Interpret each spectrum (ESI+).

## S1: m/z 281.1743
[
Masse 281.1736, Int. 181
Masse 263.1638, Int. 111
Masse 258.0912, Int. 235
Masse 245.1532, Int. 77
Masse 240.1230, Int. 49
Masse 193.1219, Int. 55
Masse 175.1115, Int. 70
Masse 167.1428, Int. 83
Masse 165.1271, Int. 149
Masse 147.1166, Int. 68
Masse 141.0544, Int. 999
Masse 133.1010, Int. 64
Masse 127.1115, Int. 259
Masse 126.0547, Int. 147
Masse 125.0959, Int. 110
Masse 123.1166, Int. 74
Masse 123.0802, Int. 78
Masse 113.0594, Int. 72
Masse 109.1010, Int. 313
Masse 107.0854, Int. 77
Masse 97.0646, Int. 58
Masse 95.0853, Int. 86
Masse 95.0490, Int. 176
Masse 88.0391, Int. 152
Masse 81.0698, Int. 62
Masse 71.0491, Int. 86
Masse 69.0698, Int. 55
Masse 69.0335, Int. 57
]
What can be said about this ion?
The ion is C16H25O4+. (p = 1.00). Observed at 3.6 min.
Annotated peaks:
281.1736 = precursor
263.1638 = C16H23O3+ (H2O lost)
245.1532 = C16H21O2+ (2 H2O lost)
193.1219 = C12H17O2+ (C4H8O2 lost)
175.1115 = C12H15O+
167.1428 = C11H19O+
165.1271 = C11H17O+
147.1166 = C11H15+
141.0544 = C7H9O3+
133.1010 = C10H13+
127.1115 = C8H15O+
125.0959 = C8H13O+
123.1166 = C9H15+
123.0802 = C8H11O+
113.0594 = C6H9O2+
109.1010 = C8H13+
107.0854 = C8H11+
97.0646 = C6H9O+
95.0853 = C7H11+
95.0490 = C6H7O+
81.0698 = C6H9+
71.0491 = C4H7O+
69.0698 = C5H9+
69.0335 = C4H5O+

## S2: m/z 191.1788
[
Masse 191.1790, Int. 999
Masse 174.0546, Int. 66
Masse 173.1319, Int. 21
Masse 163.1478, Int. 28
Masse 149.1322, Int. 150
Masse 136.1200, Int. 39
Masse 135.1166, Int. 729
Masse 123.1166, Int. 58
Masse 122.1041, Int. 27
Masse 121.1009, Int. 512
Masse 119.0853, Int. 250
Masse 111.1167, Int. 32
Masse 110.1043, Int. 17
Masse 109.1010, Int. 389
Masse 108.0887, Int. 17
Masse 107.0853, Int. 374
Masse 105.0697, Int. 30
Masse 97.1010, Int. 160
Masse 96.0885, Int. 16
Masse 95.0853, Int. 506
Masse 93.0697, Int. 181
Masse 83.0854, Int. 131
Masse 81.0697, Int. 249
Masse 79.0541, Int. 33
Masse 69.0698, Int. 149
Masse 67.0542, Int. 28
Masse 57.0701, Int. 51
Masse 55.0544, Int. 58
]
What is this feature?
The ion is C14H23+. (p = 1.00). Observed at 3.4 min.
Annotated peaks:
191.1790 = precursor
149.1322 = C11H17+ (C3H6 lost)
135.1166 = C10H15+ (C4H8 lost)
123.1166 = C9H15+ (C5H8 lost)
119.0853 = C9H11+ (C5H12 lost)
111.1167 = C8H15+ (C6H8 lost)
109.1010 = C8H13+ (C6H10 lost)
107.0853 = C8H11+ (C6H12 lost)
105.0697 = C8H9+ (C6H14 lost)
97.1010 = C7H13+ (C7H10 lost)
95.0853 = C7H11+ (C7H12 lost)
93.0697 = C7H9+ (C7H14 lost)
83.0854 = C6H11+
81.0697 = C6H9+
79.0541 = C6H7+
69.0698 = C5H9+
57.0701 = C4H9+
55.0544 = C4H7+

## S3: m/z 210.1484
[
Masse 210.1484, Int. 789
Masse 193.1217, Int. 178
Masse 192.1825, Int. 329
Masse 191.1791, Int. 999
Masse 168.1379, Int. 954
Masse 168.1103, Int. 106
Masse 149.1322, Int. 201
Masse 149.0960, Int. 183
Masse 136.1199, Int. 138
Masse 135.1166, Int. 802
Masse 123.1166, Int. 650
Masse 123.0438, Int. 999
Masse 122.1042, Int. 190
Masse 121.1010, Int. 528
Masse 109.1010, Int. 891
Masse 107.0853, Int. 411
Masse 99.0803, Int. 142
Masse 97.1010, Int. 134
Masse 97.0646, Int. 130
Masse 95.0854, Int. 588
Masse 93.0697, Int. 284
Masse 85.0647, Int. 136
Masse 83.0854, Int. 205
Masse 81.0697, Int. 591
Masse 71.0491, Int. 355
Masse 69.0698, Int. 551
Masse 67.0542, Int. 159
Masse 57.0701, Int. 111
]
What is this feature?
The ion is C12H20NO2+. (p = 0.98). Observed at 3.5 min.
Annotated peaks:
210.1484 = precursor
193.1217 = C12H17O2+ (NH3 lost)
168.1379 = C10H18NO+ (C2H2O lost)
149.1322 = C11H17+ (CH3NO2 lost)
149.0960 = C10H13O+ (C2H7NO lost)
135.1166 = C10H15+ (C2H5NO2 lost)
123.1166 = C9H15+ (C3H5NO2 lost)
123.0438 = C7H7O2+ (C5H13N lost)
109.1010 = C8H13+
107.0853 = C8H11+
99.0803 = C6H11O+
97.1010 = C7H13+
97.0646 = C6H9O+
95.0854 = C7H11+
93.0697 = C7H9+
85.0647 = C5H9O+
83.0854 = C6H11+
81.0697 = C6H9+
71.0491 = C4H7O+
69.0698 = C5H9+
67.0542 = C5H7+
57.0701 = C4H9+

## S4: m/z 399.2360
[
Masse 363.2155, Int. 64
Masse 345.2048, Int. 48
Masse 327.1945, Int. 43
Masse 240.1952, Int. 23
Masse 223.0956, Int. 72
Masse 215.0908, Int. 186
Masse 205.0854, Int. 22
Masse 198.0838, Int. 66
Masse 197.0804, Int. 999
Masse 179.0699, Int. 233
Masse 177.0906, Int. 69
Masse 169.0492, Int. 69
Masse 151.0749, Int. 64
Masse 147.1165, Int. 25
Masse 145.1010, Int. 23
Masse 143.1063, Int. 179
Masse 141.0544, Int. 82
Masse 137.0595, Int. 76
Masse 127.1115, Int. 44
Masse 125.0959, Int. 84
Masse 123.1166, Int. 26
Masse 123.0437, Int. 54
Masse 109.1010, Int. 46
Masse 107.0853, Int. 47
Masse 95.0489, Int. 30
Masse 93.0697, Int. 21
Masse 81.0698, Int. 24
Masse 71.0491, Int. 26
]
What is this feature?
C21H35O7+; most likely C21H34O7 as [M+H]+. No structure assigned. (p = 0.98). Observed at 3.5 min.
Annotated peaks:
363.2155 = C21H31O5+ (2 H2O lost)
345.2048 = C21H29O4+ (3 H2O lost)
327.1945 = C21H27O3+ (H8O4 lost)
223.0956 = C12H15O4+
215.0908 = C10H15O5+
197.0804 = C10H13O4+
179.0699 = C10H11O3+
177.0906 = C11H13O2+
169.0492 = C8H9O4+
151.0749 = C9H11O2+
143.1063 = C8H15O2+
141.0544 = C7H9O3+
137.0595 = C8H9O2+
127.1115 = C8H15O+
125.0959 = C8H13O+
123.0437 = C7H7O2+
109.1010 = C8H13+
107.0853 = C8H11+

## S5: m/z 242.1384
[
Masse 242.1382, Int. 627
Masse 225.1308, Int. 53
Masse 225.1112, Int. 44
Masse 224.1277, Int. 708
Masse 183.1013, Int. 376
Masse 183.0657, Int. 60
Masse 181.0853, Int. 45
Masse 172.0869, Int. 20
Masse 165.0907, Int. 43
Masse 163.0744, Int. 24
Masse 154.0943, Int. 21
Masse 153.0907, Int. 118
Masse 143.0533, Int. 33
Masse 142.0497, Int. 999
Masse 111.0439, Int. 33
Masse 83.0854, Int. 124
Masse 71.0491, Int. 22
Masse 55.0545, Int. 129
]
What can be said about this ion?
C12H20NO4+; most likely C12H19NO4 as [M+H]+. No structure assigned. (p = 0.71). Observed at 3.5 min.
Annotated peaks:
242.1382 = precursor
225.1112 = C12H17O4+ (NH3 lost)
224.1277 = C12H18NO3+ (H2O lost)
183.1013 = C10H15O3+ (C2H5NO lost)
183.0657 = C9H11O4+ (C3H9N lost)
181.0853 = C10H13O3+ (C2H7NO lost)
165.0907 = C10H13O2+ (C2H7NO2 lost)
153.0907 = C9H13O2+ (C3H7NO2 lost)
142.0497 = C6H8NO3+
83.0854 = C6H11+
55.0545 = C4H7+

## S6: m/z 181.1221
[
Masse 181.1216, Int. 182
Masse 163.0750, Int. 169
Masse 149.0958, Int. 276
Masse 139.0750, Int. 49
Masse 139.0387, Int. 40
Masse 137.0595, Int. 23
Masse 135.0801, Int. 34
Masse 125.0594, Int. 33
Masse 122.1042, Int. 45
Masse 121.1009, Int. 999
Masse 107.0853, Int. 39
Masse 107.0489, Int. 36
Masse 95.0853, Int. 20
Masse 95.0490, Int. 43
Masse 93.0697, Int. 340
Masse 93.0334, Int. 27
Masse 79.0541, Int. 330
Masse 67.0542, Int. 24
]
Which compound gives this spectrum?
The ion is C11H17O2+. (p = 1.00). Observed at 3.4 min.
Annotated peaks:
181.1216 = precursor
149.0958 = C10H13O+ (CH4O lost)
139.0750 = C8H11O2+ (C3H6 lost)
95.0490 = C6H7O+ (C5H10O lost)
93.0697 = C7H9+ (C4H8O2 lost)
79.0541 = C6H7+

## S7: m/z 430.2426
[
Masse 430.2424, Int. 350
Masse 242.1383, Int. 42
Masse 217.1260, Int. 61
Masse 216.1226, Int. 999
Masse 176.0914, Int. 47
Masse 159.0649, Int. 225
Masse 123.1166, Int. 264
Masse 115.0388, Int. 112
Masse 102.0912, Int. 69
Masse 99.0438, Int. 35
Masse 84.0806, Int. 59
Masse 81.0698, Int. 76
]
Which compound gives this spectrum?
The ion is C21H36NO8+. Class: Carboxylic acids and derivatives. (p = 0.99). Observed at 3.4 min.
Annotated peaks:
430.2424 = precursor
242.1383 = C12H20NO4+
216.1226 = C10H18NO4+
176.0914 = C7H14NO4+
159.0649 = C7H11O4+
123.1166 = C9H15+
115.0388 = C5H7O3+
102.0912 = C5H12NO+
84.0806 = C5H10N+
81.0698 = C6H9+

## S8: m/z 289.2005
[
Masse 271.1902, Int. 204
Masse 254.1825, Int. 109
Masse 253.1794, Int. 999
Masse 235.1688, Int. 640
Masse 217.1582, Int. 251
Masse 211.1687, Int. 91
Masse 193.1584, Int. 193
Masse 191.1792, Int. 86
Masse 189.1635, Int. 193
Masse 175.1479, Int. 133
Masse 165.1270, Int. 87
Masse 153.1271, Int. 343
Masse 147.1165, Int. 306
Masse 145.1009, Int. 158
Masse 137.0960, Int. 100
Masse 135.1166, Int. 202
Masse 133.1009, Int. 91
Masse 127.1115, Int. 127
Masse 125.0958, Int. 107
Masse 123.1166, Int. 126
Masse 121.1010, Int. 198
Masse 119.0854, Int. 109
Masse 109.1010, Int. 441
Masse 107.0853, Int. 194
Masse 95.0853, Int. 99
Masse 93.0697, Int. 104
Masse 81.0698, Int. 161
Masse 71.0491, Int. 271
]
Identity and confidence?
C15H29O5+; most likely C15H28O5 as [M+H]+. No structure assigned. (p = 0.93). Observed at 3.5 min.
Annotated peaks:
271.1902 = C15H27O4+ (H2O lost)
253.1794 = C15H25O3+ (2 H2O lost)
235.1688 = C15H23O2+ (3 H2O lost)
217.1582 = C15H21O+ (H8O4 lost)
211.1687 = C13H23O2+ (C2H6O3 lost)
193.1584 = C13H21O+ (C2H8O4 lost)
191.1792 = C14H23+ (CH6O5 lost)
189.1635 = C14H21+
175.1479 = C13H19+
153.1271 = C10H17O+
147.1165 = C11H15+
145.1009 = C11H13+
137.0960 = C9H13O+
135.1166 = C10H15+
133.1009 = C10H13+
127.1115 = C8H15O+
125.0958 = C8H13O+
123.1166 = C9H15+
119.0854 = C9H11+
109.1010 = C8H13+
107.0853 = C8H11+
95.0853 = C7H11+
93.0697 = C7H9+
81.0698 = C6H9+
71.0491 = C4H7O+

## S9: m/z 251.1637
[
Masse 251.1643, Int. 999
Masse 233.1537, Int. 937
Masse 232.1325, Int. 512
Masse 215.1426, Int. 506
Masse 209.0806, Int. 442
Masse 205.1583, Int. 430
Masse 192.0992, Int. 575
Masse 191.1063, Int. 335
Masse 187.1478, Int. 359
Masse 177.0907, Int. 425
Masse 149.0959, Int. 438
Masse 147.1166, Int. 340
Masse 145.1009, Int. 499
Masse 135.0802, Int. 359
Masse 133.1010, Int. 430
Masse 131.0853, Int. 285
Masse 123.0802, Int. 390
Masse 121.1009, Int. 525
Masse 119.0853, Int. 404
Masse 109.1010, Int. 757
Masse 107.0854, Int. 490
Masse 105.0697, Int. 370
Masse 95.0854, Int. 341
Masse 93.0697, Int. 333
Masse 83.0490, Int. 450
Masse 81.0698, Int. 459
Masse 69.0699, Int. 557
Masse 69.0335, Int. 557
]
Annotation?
The ion is C15H23O3+. (p = 1.00). Observed at 3.6 min.
Annotated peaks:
251.1643 = precursor
233.1537 = C15H21O2+ (H2O lost)
215.1426 = C15H19O+ (2 H2O lost)
205.1583 = C14H21O+ (CH2O2 lost)
191.1063 = C12H15O2+ (C3H8O lost)
187.1478 = C14H19+ (CH2O2 + H2O lost)
177.0907 = C11H13O2+ (C4H10O lost)
149.0959 = C10H13O+
147.1166 = C11H15+
145.1009 = C11H13+
135.0802 = C9H11O+
133.1010 = C10H13+
131.0853 = C10H11+
123.0802 = C8H11O+
119.0853 = C9H11+
109.1010 = C8H13+
107.0854 = C8H11+
105.0697 = C8H9+
95.0854 = C7H11+
93.0697 = C7H9+
83.0490 = C5H7O+
81.0698 = C6H9+
69.0699 = C5H9+
69.0335 = C4H5O+

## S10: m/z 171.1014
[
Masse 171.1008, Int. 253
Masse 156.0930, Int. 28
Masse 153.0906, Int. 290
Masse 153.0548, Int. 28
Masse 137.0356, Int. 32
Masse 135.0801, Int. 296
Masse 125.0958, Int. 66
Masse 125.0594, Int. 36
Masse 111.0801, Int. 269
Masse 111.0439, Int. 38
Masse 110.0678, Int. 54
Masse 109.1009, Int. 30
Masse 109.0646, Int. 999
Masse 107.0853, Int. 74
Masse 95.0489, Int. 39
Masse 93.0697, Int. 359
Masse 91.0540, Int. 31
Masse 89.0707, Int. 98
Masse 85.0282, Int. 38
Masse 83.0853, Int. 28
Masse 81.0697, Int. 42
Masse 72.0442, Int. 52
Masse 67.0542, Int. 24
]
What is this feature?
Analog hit: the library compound | CC=CC(CC(=O)O)CC(=O)O | [M+H]+ | delta -1.9793 | +CH2 -O. That gives C9H14O3 ([M+H]+). The scaffold is a hypothesis. Observed at 3.4 min.
Annotated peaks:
171.1008 = precursor
153.0906 = C9H13O2+ (H2O lost)
135.0801 = C9H11O+ (2 H2O lost)
125.0958 = C8H13O+ (CH2O2 lost)
111.0801 = C7H11O+ (C2H4O2 lost)
109.0646 = C7H9O+ (C2H6O2 lost)
107.0853 = C8H11+ (CH2O2 + H2O lost)
95.0489 = C6H7O+ (C3H8O2 lost)
93.0697 = C7H9+ (C2H6O3 lost)
91.0540 = C7H7+ (C2H8O3 lost)
85.0282 = C4H5O2+ (C5H10O lost)
83.0853 = C6H11+ (C3H4O3 lost)
81.0697 = C6H9+ (C3H6O3 lost)

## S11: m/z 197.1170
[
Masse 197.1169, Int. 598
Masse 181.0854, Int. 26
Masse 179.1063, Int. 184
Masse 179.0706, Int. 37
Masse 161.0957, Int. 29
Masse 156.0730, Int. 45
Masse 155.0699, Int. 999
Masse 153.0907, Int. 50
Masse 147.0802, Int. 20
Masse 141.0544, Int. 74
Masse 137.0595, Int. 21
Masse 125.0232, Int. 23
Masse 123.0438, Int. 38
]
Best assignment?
The ion is C11H17O3+. (p = 0.99). Observed at 3.5 min.
Annotated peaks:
197.1169 = precursor
179.1063 = C11H15O2+ (H2O lost)
155.0699 = C8H11O3+ (C3H6 lost)
153.0907 = C9H13O2+ (C2H4O lost)
141.0544 = C7H9O3+ (C4H8 lost)

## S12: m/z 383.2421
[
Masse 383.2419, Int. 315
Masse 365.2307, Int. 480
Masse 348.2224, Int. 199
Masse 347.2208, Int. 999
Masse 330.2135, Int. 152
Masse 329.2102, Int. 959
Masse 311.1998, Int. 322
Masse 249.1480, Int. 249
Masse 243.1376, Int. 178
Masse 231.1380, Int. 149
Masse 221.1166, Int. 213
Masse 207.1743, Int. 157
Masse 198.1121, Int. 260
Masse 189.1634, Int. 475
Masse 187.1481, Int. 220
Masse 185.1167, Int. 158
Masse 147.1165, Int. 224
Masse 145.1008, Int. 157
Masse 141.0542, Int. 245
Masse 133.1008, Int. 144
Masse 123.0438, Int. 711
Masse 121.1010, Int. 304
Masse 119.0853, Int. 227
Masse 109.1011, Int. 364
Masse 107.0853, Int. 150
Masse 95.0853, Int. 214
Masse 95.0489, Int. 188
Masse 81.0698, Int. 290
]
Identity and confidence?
The ion is C21H35O6+. Class: Prenol lipids. (p = 1.00). Observed at 3.6 min.
Annotated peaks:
383.2419 = precursor
365.2307 = C21H33O5+ (H2O lost)
347.2208 = C21H31O4+ (2 H2O lost)
329.2102 = C21H29O3+ (3 H2O lost)
311.1998 = C21H27O2+ (H8O4 lost)
249.1480 = C15H21O3+
221.1166 = C13H17O3+
207.1743 = C14H23O+
189.1634 = C14H21+
187.1481 = C14H19+
185.1167 = C10H17O3+
147.1165 = C11H15+
145.1008 = C11H13+
141.0542 = C7H9O3+
133.1008 = C10H13+
123.0438 = C7H7O2+
119.0853 = C9H11+
109.1011 = C8H13+
107.0853 = C8H11+
95.0853 = C7H11+
95.0489 = C6H7O+
81.0698 = C6H9+

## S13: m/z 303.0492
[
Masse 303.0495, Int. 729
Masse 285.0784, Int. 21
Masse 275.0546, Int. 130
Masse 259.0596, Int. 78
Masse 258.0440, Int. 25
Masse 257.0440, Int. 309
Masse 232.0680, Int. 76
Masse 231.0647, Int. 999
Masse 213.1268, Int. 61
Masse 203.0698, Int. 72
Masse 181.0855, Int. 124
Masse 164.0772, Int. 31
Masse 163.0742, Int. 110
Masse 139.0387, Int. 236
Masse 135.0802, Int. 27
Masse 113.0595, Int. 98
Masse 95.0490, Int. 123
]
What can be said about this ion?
The ion is C15H11O7+. (p = 1.00). Observed at 3.6 min.
Annotated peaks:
303.0495 = precursor
275.0546 = C14H11O6+ (CO lost)
259.0596 = C14H11O5+ (CO2 lost)
257.0440 = C14H9O5+ (CH2O2 lost)
231.0647 = C13H11O4+ (C2O3 lost)
203.0698 = C12H11O3+ (C3O4 lost)
139.0387 = C7H7O3+

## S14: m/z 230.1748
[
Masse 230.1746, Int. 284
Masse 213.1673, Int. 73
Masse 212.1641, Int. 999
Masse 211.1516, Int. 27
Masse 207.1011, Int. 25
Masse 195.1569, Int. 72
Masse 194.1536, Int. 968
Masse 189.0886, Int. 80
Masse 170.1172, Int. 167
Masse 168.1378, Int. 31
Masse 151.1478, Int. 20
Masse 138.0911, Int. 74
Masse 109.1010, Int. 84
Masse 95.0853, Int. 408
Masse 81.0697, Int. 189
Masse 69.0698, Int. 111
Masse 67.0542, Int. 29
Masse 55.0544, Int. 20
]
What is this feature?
C12H24NO3+; most likely C12H23NO3 as [M+H]+. No structure assigned. (p = 0.91). Observed at 3.5 min.
Annotated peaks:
230.1746 = precursor
212.1641 = C12H22NO2+ (H2O lost)
194.1536 = C12H20NO+ (2 H2O lost)
170.1172 = C9H16NO2+ (C3H8O lost)
109.1010 = C8H13+
95.0853 = C7H11+
81.0697 = C6H9+
69.0698 = C5H9+

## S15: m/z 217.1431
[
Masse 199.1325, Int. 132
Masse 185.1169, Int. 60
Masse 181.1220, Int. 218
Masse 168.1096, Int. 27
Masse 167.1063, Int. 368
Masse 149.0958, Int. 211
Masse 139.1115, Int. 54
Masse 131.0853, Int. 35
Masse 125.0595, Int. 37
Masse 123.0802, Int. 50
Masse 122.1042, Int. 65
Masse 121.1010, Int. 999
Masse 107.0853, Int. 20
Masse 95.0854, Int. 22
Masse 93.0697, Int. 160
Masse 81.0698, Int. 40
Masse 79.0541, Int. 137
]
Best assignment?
C11H21O4+; most likely C11H20O4 as [M+H]+. No structure assigned. (p = 0.98). Observed at 3.4 min.
Annotated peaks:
199.1325 = C11H19O3+ (H2O lost)
185.1169 = C10H17O3+ (CH4O lost)
181.1220 = C11H17O2+ (2 H2O lost)
167.1063 = C10H15O2+ (CH6O2 lost)
149.0958 = C10H13O+ (CH8O3 lost)
139.1115 = C9H15O+ (C2H6O3 lost)
123.0802 = C8H11O+ (C3H10O3 lost)
93.0697 = C7H9+
81.0698 = C6H9+
79.0541 = C6H7+

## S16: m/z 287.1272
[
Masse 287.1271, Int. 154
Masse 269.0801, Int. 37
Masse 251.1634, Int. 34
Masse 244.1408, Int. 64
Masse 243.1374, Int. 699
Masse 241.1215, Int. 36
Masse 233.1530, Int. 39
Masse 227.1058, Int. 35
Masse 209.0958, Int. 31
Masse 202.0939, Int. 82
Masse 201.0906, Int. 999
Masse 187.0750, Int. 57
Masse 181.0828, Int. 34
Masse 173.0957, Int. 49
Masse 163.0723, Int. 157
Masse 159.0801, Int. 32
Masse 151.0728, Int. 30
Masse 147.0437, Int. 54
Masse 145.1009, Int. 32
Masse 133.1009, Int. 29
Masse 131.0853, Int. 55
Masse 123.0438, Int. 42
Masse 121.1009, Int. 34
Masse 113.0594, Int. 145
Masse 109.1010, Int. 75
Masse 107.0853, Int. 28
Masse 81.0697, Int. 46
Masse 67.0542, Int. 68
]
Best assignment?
The ion is C17H19O4+. (p = 0.93). Observed at 3.5 min.
Annotated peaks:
287.1271 = precursor
243.1374 = C16H19O2+ (CO2 lost)
201.0906 = C13H13O2+ (C4H6O2 lost)
187.0750 = C12H11O2+
173.0957 = C12H13O+
147.0437 = C9H7O2+
131.0853 = C10H11+
123.0438 = C7H7O2+
113.0594 = C6H9O2+
109.1010 = C8H13+
81.0697 = C6H9+
67.0542 = C5H7+

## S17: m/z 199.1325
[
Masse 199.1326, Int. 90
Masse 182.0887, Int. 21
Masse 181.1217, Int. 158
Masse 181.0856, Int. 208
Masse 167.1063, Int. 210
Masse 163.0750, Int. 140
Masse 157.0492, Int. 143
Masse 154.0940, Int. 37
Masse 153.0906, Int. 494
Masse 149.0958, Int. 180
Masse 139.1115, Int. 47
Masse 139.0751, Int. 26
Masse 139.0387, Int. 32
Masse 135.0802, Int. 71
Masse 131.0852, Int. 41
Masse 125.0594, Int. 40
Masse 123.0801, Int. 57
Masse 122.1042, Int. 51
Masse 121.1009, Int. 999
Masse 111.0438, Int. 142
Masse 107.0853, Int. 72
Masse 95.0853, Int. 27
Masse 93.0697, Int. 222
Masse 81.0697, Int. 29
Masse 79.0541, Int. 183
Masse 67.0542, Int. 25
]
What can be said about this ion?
The ion is C11H19O3+. (p = 1.00). Observed at 3.4 min.
Annotated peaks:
199.1326 = precursor
181.1217 = C11H17O2+ (H2O lost)
167.1063 = C10H15O2+ (CH4O lost)
153.0906 = C9H13O2+ (C2H6O lost)
149.0958 = C10H13O+ (CH6O2 lost)
139.1115 = C9H15O+ (C2H4O2 lost)
135.0802 = C9H11O+ (C2H8O2 lost)
131.0852 = C10H11+ (CH8O3 lost)
125.0594 = C7H9O2+ (C4H10O lost)
123.0801 = C8H11O+ (C3H8O2 lost)
111.0438 = C6H7O2+ (C5H12O lost)
107.0853 = C8H11+ (C3H8O3 lost)
93.0697 = C7H9+
79.0541 = C6H7+

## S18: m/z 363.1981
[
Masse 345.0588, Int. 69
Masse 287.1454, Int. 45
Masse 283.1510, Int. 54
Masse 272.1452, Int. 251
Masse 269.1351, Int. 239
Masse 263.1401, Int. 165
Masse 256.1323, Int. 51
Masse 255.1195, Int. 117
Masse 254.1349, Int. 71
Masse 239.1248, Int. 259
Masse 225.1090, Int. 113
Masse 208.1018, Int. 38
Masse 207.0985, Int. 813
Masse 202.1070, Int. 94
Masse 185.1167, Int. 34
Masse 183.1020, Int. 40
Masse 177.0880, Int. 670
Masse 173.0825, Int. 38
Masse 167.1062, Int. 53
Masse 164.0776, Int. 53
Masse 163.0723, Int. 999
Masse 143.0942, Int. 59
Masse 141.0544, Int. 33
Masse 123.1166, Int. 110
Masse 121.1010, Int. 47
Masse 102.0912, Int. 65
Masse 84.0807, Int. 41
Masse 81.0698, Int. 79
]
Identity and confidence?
C13H27N6O6+; most likely C13H26N6O6 as [M+H]+. No structure assigned. Class: Organonitrogen compounds. (p = 0.90). Observed at 3.4 min.
Annotated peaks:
287.1454 = C10H19N6O4+ (C3H8O2 lost)
283.1510 = C11H19N6O3+ (C2H8O3 lost)
269.1351 = C10H17N6O3+ (C3H10O3 lost)
254.1349 = C8H20N3O6+
202.1070 = C9H16NO4+
177.0880 = C7H9N6+
163.0723 = C6H7N6+
123.1166 = C9H15+
102.0912 = C5H12NO+
84.0807 = C5H10N+
81.0698 = C6H9+
Candidates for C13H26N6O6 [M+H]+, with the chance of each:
COCN(CO)c1nc(N(CO)COC)nc(N(COC)COC)n1, p=46%
COCN(COC)c1nc(N(CO)CO)nc(N(COC)COC)n1, p=23%
none of these, p=31%

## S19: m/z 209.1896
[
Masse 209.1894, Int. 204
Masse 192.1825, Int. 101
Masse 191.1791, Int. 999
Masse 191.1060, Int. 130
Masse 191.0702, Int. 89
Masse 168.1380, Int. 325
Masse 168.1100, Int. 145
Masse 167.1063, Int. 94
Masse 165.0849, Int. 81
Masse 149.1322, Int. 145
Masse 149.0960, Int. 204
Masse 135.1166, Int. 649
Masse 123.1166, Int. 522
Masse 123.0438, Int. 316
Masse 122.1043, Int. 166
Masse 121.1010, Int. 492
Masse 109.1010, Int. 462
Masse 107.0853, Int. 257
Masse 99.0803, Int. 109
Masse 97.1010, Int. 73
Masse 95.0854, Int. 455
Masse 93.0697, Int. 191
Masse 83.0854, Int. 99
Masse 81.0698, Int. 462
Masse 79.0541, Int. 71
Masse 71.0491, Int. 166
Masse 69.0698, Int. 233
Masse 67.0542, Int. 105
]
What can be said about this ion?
The ion is C14H25O+. (p = 1.00). Observed at 3.5 min.
Annotated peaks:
209.1894 = precursor
191.1791 = C14H23+ (H2O lost)
149.1322 = C11H17+ (C3H8O lost)
135.1166 = C10H15+ (C4H10O lost)
123.1166 = C9H15+ (C5H10O lost)
109.1010 = C8H13+
107.0853 = C8H11+
99.0803 = C6H11O+
97.1010 = C7H13+
95.0854 = C7H11+
93.0697 = C7H9+
83.0854 = C6H11+
81.0698 = C6H9+
79.0541 = C6H7+
71.0491 = C4H7O+
69.0698 = C5H9+
67.0542 = C5H7+

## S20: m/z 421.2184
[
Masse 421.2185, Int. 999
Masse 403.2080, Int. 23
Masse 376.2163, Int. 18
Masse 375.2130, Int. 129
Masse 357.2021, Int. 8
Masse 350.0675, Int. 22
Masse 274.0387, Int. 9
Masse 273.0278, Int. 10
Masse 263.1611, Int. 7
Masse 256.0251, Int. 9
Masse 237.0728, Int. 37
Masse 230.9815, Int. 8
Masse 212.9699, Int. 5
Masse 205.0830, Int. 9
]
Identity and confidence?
C21H34NaO7+; most likely C21H34O7 as [M+Na]+. No structure assigned. Class: Prenol lipids. (p = 0.93). Observed at 3.5 min.
Annotated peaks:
421.2185 = precursor
403.2080 = C21H32NaO6+ (H2O lost)
375.2130 = C20H32NaO5+ (CH2O2 lost)
357.2021 = C20H30NaO4+ (CH2O2 + H2O lost)
263.1611 = C14H24NaO3+
237.0728 = C10H14NaO5+
205.0830 = C10H14NaO3+

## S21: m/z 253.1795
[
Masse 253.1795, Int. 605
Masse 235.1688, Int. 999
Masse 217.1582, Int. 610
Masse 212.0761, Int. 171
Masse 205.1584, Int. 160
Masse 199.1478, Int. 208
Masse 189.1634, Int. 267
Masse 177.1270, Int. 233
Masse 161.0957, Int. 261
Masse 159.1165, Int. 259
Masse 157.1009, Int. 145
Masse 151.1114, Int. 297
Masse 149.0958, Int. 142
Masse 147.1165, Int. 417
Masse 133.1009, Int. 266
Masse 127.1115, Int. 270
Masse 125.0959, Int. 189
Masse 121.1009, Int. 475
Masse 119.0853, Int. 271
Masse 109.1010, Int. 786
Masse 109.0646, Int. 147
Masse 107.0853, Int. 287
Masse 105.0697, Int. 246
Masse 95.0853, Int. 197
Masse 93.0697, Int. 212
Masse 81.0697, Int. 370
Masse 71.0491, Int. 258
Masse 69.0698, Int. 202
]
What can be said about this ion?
The ion is C15H25O3+. (p = 1.00). Observed at 3.4 min.
Annotated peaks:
253.1795 = precursor
235.1688 = C15H23O2+ (H2O lost)
217.1582 = C15H21O+ (2 H2O lost)
205.1584 = C14H21O+ (CH4O2 lost)
199.1478 = C15H19+ (3 H2O lost)
189.1634 = C14H21+ (CH2O2 + H2O lost)
177.1270 = C12H17O+ (C3H8O2 lost)
159.1165 = C12H15+ (C3H10O3 lost)
157.1009 = C12H13+ (C3H12O3 lost)
151.1114 = C10H15O+
149.0958 = C10H13O+
147.1165 = C11H15+
133.1009 = C10H13+
127.1115 = C8H15O+
125.0959 = C8H13O+
119.0853 = C9H11+
109.1010 = C8H13+
109.0646 = C7H9O+
107.0853 = C8H11+
105.0697 = C8H9+
95.0853 = C7H11+
93.0697 = C7H9+
81.0697 = C6H9+
71.0491 = C4H7O+
69.0698 = C5H9+

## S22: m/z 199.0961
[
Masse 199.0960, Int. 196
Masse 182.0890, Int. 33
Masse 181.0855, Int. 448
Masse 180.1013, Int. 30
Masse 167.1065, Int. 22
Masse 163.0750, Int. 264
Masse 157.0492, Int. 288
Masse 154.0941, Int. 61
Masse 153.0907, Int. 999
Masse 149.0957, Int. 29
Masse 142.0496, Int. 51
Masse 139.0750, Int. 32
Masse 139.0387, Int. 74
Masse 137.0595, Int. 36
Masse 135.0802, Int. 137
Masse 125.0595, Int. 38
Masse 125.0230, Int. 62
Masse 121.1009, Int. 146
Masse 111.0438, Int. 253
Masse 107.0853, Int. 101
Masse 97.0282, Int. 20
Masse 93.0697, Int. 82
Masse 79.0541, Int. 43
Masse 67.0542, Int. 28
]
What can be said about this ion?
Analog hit: Frequentin | CCCC=CC=CC1CC(O)C(O)C(=O)C1C=O | [M+H]+ | delta -54.0470 | -C4H6. So [M+H]+ of C10H14O4. The formula is firmer than the structure. Observed at 3.4 min.
Annotated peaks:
199.0960 = precursor
181.0855 = C10H13O3+ (H2O lost)
163.0750 = C10H11O2+ (2 H2O lost)
157.0492 = C7H9O4+ (C3H6 lost)
153.0907 = C9H13O2+ (CH2O2 lost)
139.0750 = C8H11O2+ (C2H4O2 lost)
139.0387 = C7H7O3+ (C3H8O lost)
135.0802 = C9H11O+ (CH2O2 + H2O lost)
125.0595 = C7H9O2+ (C3H6O2 lost)
111.0438 = C6H7O2+ (C4H8O2 lost)
107.0853 = C8H11+ (C2H4O4 lost)
97.0282 = C5H5O2+
93.0697 = C7H9+
79.0541 = C6H7+
67.0542 = C5H7+

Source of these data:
Organism or sample type: Alternaria
Acquired on: Q Exactive
Study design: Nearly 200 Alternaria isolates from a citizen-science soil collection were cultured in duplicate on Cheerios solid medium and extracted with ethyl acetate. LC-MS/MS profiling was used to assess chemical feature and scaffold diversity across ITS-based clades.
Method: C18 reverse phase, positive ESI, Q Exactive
Extract: ethyl acetate
Time: 3 weeks
Material: fungal culture extract
Study: Chemical and Genetic Fungal Diversity
